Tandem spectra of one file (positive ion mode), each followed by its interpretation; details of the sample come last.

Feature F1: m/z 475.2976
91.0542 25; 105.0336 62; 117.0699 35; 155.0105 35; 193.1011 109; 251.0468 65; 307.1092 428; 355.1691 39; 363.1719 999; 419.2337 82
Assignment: Ion C28H44O4P+, likely [M+H]+ of C28H43O4P; structure open. Likely class: Organic phosphoric acids and derivatives. (p = 0.96). It comes off at 19.1 min.
Ranked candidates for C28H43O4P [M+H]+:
- bis(2,4-ditert-butylphenyl) hydrogen phosphate, CC(C)(C)c1ccc(OP(=O)(O)Oc2ccc(C(C)(C)C)cc2C(C)(C)C)c(C(C)(C)C)c1, p=35%
- other, p=65%
Assigned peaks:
- 105.0336: C7H5O+
- 193.1011: C15H13+
- 251.0468: C12H12O4P+
- 307.1092: C16H20O4P+
- 363.1719: C20H28O4P+
- 419.2337: C24H36O4P+ (C4H8 lost)

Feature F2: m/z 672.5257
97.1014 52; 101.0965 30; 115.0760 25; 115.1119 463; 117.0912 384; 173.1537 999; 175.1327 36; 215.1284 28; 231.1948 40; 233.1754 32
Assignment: Ion C34H74NO11+, likely [M+NH4]+ of C34H70O11; structure open. (p = 0.95). It comes off at 19.3 min.
Ranked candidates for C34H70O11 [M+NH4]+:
- CCCCOC(C)COC(C)COC(C)COC(C)COC(C)COC(C)COC(C)COC(C)COC(C)COC(C)CO, p=15%
- CCCCOCC(C)OCC(C)OCC(C)OCC(C)OCC(C)OCC(C)OCC(C)OCC(C)OCC(C)OCC(C)O (in silico), p=12%
- other, p=73%
Assigned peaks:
- 97.1014: C7H13+
- 115.1119: C7H15O+
- 117.0912: C6H13O2+
- 173.1537: C10H21O2+
- 231.1948: C13H27O3+

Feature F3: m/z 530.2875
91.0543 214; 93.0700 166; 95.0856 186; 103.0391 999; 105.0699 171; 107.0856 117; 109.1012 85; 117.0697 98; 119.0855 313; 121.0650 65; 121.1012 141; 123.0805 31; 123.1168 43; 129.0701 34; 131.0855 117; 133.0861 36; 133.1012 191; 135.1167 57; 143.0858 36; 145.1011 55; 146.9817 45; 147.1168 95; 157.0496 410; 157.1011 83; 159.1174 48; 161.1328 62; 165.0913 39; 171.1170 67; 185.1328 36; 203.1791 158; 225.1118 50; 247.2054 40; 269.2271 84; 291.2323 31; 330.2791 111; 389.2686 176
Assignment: Ion C26H45NO8P+, likely [M+H]+ of C26H44NO8P; structure open. (p = 0.97). It comes off at 19.3 min.
Ranked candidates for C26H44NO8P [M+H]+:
- CCCCCC=CCC=CCC=CCC=CCCCC(=O)OCC(COP(=O)(O)OCCN)OC=O (in silico), p=7%
- CCCCCC=CCC=CCC=CCC=CCCCC(=O)OC(COC=O)COP(=O)(O)OCCN (in silico), p=6%
- other, p=87%
Assigned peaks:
- 91.0543: C7H7+
- 93.0700: C7H9+
- 95.0856: C7H11+
- 103.0391: C4H7O3+
- 105.0699: C8H9+
- 107.0856: C8H11+
- 109.1012: C8H13+
- 117.0697: C9H9+
- 119.0855: C9H11+
- 121.0650: C8H9O+
- 121.1012: C9H13+
- 123.1168: C9H15+
- 131.0855: C10H11+
- 133.1012: C10H13+
- 135.1167: C10H15+
- 145.1011: C11H13+
- 147.1168: C11H15+
- 157.0496: C7H9O4+
- 157.1011: C12H13+
- 159.1174: C12H15+
- 161.1328: C12H17+
- 171.1170: C13H15+
- 203.1791: C15H23+
- 225.1118: C12H17O4+
- 247.2054: C17H27O+
- 269.2271: C20H29+
- 330.2791: C22H36NO+
- 389.2686: C24H37O4+

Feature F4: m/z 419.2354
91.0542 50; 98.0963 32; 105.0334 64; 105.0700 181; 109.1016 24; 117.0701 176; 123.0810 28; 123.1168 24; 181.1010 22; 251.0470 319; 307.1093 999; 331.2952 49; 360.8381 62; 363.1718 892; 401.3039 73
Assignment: Ion C24H36O4P+, likely [M+H]+ of C24H35O4P; structure open. (p = 0.93). It comes off at 19.4 min.
Ranked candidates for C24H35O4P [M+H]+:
- CC(C)(C)c1ccc(OP(=O)(O)Oc2ccccc2C(C)(C)C)c(C(C)(C)C)c1, p=19%
- CC(C)(C)c1ccc(OP(=O)(O)Oc2ccc(C(C)(C)C)cc2C(C)(C)C)cc1 (in silico), p=5%
- other, p=76%
Assigned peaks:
- 91.0542: C7H7+
- 105.0334: C7H5O+
- 105.0700: C8H9+
- 117.0701: C9H9+
- 251.0470: C12H12O4P+
- 307.1093: C16H20O4P+
- 363.1718: C20H28O4P+ (C4H8 lost)

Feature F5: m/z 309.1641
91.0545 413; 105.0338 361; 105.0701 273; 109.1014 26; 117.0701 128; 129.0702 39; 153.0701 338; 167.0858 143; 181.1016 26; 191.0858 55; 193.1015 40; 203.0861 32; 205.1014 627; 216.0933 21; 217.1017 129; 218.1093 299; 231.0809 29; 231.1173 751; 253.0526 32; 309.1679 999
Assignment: The ion is C24H21+. (p = 1.00). It comes off at 19.6 min.
Assigned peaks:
- 91.0545: C7H7+
- 105.0701: C8H9+
- 117.0701: C9H9+
- 129.0702: C10H9+
- 153.0701: C12H9+
- 167.0858: C13H11+
- 191.0858: C15H11+
- 193.1015: C15H13+
- 203.0861: C16H11+
- 205.1014: C16H13+
- 217.1017: C17H13+ (C7H8 lost)
- 218.1093: C17H14+•
- 231.1173: C18H15+ (C6H6 lost)

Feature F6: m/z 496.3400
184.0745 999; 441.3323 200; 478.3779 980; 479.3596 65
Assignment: The ion is C24H51NO7P+. (p = 0.96). It comes off at 19.8 min.
Assigned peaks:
- 184.0745: C5H15NO4P+
- 441.3323: C22H50O6P+ (C2HNO lost)

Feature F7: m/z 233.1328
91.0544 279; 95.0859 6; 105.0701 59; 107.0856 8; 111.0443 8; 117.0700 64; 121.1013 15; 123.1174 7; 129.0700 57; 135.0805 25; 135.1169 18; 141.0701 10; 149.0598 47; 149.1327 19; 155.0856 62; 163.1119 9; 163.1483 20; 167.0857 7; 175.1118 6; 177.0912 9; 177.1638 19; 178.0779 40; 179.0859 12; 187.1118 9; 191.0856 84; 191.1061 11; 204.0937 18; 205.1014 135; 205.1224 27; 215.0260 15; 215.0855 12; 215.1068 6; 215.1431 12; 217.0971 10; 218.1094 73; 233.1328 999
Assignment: The ion is C18H17+. (p = 1.00). It comes off at 20.2 min.
Assigned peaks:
- 91.0544: C7H7+
- 105.0701: C8H9+
- 117.0700: C9H9+
- 129.0700: C10H9+
- 155.0856: C12H11+ (C6H6 lost)
- 178.0779: C14H10+•
- 179.0859: C14H11+ (C4H6 lost)
- 191.0856: C15H11+ (C3H6 lost)
- 205.1014: C16H13+ (C2H4 lost)
- 218.1094: C17H14+•
- 233.1328: C18H17+ precursor

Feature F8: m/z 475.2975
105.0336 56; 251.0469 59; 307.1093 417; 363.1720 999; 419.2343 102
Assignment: Ion C28H44O4P+, likely [M+H]+ of C28H43O4P; structure open. (p = 0.99). It comes off at 20.3 min.
Ranked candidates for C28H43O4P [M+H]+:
- bis(2,4-ditert-butylphenyl) hydrogen phosphate, CC(C)(C)c1ccc(OP(=O)(O)Oc2ccc(C(C)(C)C)cc2C(C)(C)C)c(C(C)(C)C)c1, p=35%
- other, p=65%
Assigned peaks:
- 105.0336: C7H5O+
- 251.0469: C12H12O4P+
- 307.1093: C16H20O4P+
- 363.1720: C20H28O4P+
- 419.2343: C24H36O4P+ (C4H8 lost)

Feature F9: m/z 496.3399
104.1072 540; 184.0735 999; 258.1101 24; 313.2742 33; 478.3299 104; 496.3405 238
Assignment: Fragments are those of a lysophosphatidylcholine. Mass fits LPC 16:0, C24H50NO7P, as [M+H]+. The spectrum gives chain length, not branching or attachment site. It comes off at 20.8 min.
Assigned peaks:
- 104.1072: C5H14NO+
- 184.0735: C5H15NO4P+
- 478.3299: C24H49NO6P+ (H2O lost)
- 496.3405: C24H51NO7P+ precursor

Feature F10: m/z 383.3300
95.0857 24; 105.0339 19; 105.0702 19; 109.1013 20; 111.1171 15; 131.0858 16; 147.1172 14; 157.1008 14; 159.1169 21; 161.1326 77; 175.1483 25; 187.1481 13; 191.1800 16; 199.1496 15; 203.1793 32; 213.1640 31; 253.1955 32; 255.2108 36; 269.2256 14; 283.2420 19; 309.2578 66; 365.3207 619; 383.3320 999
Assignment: The ion is C27H43O+. (p = 1.00). It comes off at 20.9 min.
Ranked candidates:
- 7-dehydrodesmosterol, CC(C)=CCCC(C)C1CCC2C3=CC=C4CC(O)CCC4(C)C3CCC21C as [M+H]+, p=37%
- cholesta-5,7-dien-3beta,25-diol, CC(CCCC(C)(C)O)C1CCC2C3=CC=C4CC(O)CCC4(C)C3CCC21C as [M+H-H2O]+, p=4%
- other, p=59%
Assigned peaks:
- 161.1326: C12H17+
- 175.1483: C13H19+
- 203.1793: C15H23+
- 213.1640: C16H21+
- 253.1955: C19H25+
- 255.2108: C19H27+
- 309.2578: C23H33+ (C4H10O lost)
- 365.3207: C27H41+ (H2O lost)
- 383.3320: C27H43O+ precursor

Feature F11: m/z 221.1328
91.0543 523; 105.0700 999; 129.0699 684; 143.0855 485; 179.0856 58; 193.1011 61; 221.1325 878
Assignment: The ion is C17H17+. (p = 1.00). It comes off at 21.0 min.
Assigned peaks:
- 91.0543: C7H7+
- 105.0700: C8H9+
- 129.0699: C10H9+ (C7H8 lost)
- 143.0855: C11H11+ (C6H6 lost)
- 179.0856: C14H11+ (C3H6 lost)
- 193.1011: C15H13+ (C2H4 lost)
- 221.1325: C17H17+ precursor

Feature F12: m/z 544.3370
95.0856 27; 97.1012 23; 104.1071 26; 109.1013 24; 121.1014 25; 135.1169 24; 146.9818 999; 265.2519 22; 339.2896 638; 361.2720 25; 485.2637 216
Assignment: Ion C26H52NNaO7P+, likely [M+Na]+ of C26H52NO7P; structure open. (p = 0.98). It comes off at 21.3 min.
Assigned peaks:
- 146.9818: C2H5NaO4P+
- 339.2896: C21H39O3+
- 485.2637: C23H43NaO7P+ (C3H9N lost)

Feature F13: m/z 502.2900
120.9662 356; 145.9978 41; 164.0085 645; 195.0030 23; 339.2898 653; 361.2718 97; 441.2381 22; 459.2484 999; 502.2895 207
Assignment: C23H46NO7P, [M+Na]+: LPE 18:1 or an isomer (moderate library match). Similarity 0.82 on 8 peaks. It comes off at 21.8 min.
Assigned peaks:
- 145.9978: C2H6NNaO3P+
- 164.0085: C2H8NNaO4P+
- 195.0030: C3H9NaO6P+
- 339.2898: C21H39O3+
- 361.2718: C21H38NaO3+
- 441.2381: C21H39NaO6P+ (C2H7NO lost)
- 459.2484: C21H41NaO7P+ (C2H5N lost)
- 502.2895: C23H46NNaO7P+ precursor

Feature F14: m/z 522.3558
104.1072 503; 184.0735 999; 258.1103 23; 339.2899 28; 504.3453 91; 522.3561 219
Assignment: Level 3: LPC 18:1 | C26H52NO7P | [M+H]+. It comes off at 21.9 min.
Assigned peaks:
- 104.1072: C5H14NO+
- 184.0735: C5H15NO4P+
- 504.3453: C26H51NO6P+ (H2O lost)
- 522.3561: C26H53NO7P+ precursor

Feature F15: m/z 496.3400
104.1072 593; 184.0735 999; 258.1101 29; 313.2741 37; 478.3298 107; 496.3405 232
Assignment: [M+H]+ of LPC 16:0, C24H50NO7P (rule-based lipid annotation). It comes off at 21.9 min.
Assigned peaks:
- 104.1072: C5H14NO+
- 184.0735: C5H15NO4P+
- 478.3298: C24H49NO6P+ (H2O lost)
- 496.3405: C24H51NO7P+ precursor

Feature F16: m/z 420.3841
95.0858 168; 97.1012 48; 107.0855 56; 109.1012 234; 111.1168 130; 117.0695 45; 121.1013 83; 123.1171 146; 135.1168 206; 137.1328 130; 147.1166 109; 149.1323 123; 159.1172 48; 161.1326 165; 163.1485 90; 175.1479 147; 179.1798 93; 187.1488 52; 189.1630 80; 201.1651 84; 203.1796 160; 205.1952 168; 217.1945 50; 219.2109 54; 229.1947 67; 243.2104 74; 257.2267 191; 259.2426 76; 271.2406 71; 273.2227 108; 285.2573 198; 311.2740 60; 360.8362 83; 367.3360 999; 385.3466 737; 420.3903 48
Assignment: Ion C27H50NO2+, likely [M+NH4]+ of C27H46O2; structure open. (p = 0.75). It comes off at 21.9 min.
Ranked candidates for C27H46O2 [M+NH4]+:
- 25-Hydroxycholesterol, CC(CCCC(C)(C)O)C1CCC2C3CC=C4CC(O)CCC4(C)C3CCC12C, p=28%
- cholest-5-ene-3beta,24-diol, CC(C)C(O)CCC(C)C1CCC2C3CC=C4CC(O)CCC4(C)C3CCC12C, p=15%
- 20S-Hydroxycholesterol, CC(C)CCCC(C)(O)C1CCC2C3CC=C4CC(O)CCC4(C)C3CCC21C, p=3%
- other, p=54%
Assigned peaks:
- 95.0858: C7H11+
- 97.1012: C7H13+
- 107.0855: C8H11+
- 109.1012: C8H13+
- 111.1168: C8H15+
- 117.0695: C9H9+
- 121.1013: C9H13+
- 123.1171: C9H15+
- 135.1168: C10H15+
- 137.1328: C10H17+
- 147.1166: C11H15+
- 149.1323: C11H17+
- 159.1172: C12H15+
- 161.1326: C12H17+
- 163.1485: C12H19+
- 175.1479: C13H19+
- 179.1798: C13H23+
- 187.1488: C14H19+
- 189.1630: C14H21+
- 201.1651: C15H21+
- 203.1796: C15H23+
- 205.1952: C15H25+
- 217.1945: C16H25+
- 219.2109: C16H27+
- 229.1947: C17H25+
- 259.2426: C19H31+
- 367.3360: C27H43+ (2 H2O + NH3 lost)
- 385.3466: C27H45O+ (H2O + NH3 lost)

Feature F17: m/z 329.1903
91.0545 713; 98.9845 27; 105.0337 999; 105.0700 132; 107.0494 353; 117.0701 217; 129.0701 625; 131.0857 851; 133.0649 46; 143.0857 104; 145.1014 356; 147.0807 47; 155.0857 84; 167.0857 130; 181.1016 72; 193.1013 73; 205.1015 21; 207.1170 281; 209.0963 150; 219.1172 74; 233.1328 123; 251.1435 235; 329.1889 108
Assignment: The ion is C24H25O+. (p = 0.97). It comes off at 22.0 min.
Assigned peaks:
- 91.0545: C7H7+
- 105.0337: C7H5O+
- 105.0700: C8H9+
- 107.0494: C7H7O+
- 117.0701: C9H9+
- 129.0701: C10H9+
- 131.0857: C10H11+
- 133.0649: C9H9O+
- 143.0857: C11H11+
- 145.1014: C11H13+
- 147.0807: C10H11O+
- 155.0857: C12H11+
- 167.0857: C13H11+
- 181.1016: C14H13+
- 193.1013: C15H13+
- 207.1170: C16H15+
- 209.0963: C15H13O+
- 219.1172: C17H15+
- 233.1328: C18H17+ (C6H8O lost)
- 251.1435: C18H19O+ (C6H6 lost)
- 329.1889: C24H25O+ precursor

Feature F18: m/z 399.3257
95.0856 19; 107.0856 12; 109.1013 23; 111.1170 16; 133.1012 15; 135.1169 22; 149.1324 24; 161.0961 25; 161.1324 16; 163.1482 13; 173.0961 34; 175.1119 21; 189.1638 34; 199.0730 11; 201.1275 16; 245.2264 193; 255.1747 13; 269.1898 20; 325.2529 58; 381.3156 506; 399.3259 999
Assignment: The ion is C27H43O2+. Likely class: Steroids and steroid derivatives. (p = 1.00). It comes off at 22.6 min.
Ranked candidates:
- CC(CCCC(C)(C)O)C1CCC2C3CC=C4CC(=O)C=CC4(C)C3CCC12C as [M+H]+, p=29%
- CC(C)C(O)CCC(C)C1CCC2C3C=CC4=CC(=O)CCC4(C)C3CCC12C as [M+H]+, p=11%
- 9,10-seco-5,7,10(19),22-cholestatetraene-1,3-diol, C=C1C(=CC=C2CCCC3(C)C2CCC3C(C)C=CCC(C)C)CC(O)CC1O as [M+H]+, p=6%
- C=C(C)CCCC(C)C1CCC2C3C(O)CC4=CC(=O)CCC4(C)C3CCC12C as [M+H]+, p=3%
- 7alpha,24-dihydroxycholest-4-en-3-one, CC(C)C(O)CCC(C)C1CCC2C3C(O)CC4=CC(=O)CCC4(C)C3CCC12C as [M+H-H2O]+, p=3%
- other, p=48%
Assigned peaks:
- 109.1013: C8H13+
- 135.1169: C10H15+
- 149.1324: C11H17+
- 161.0961: C11H13O+
- 173.0961: C12H13O+
- 175.1119: C12H15O+
- 189.1638: C14H21+
- 245.2264: C18H29+
- 269.1898: C19H25O+
- 325.2529: C23H33O+ (C4H10O lost)
- 381.3156: C27H41O+ (H2O lost)
- 399.3259: C27H43O2+ precursor

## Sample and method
Organism: Homo sapiens
MS platform: LTQ Orbitrap Velos
Sample metadata: treatment: icMERS-CoV infection; method: lipidomics, positive mode, LC-MS/MS, LTQ Orbitrap Velos; extract: MPLEx chloroform/methanol, lipid phase; material: primary human airway epithelial cells; time: 36 h
Dataset: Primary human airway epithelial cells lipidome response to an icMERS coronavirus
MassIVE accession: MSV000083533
